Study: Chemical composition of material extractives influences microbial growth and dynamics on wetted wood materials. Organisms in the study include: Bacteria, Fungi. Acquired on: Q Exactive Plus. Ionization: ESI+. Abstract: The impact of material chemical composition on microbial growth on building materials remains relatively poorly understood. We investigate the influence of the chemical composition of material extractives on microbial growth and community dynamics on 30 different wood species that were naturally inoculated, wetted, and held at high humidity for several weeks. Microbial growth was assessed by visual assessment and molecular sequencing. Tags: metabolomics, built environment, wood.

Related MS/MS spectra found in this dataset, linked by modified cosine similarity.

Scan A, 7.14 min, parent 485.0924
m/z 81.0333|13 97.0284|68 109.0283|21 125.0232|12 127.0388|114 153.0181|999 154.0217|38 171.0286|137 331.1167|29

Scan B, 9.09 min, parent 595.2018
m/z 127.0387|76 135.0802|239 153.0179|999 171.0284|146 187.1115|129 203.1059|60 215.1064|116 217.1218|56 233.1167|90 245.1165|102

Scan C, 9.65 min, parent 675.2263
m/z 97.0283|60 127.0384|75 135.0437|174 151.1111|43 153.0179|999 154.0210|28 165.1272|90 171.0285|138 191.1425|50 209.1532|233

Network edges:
A to C: +190.1339, +C13H18O
A to B: +110.1094, +C8H14

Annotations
A: Neutral formula C20H20O14 ([M+H]+); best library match [3,4,5-trihydroxy-6-(3,4,5-trihydroxybenzoyl)oxyoxan-2-yl]methyl 3,4,5-trihydroxybenzoate, SMILES O1C(COC(=O)c2cc(O)c(O)c(O)c2)C(O)C(O)C(O)C1OC(=O)c1cc(O)c(O)c(O)c1. Isomers are not excluded.
C: The ion is C33H39O15+.
B: The ion is C28H35O14+.
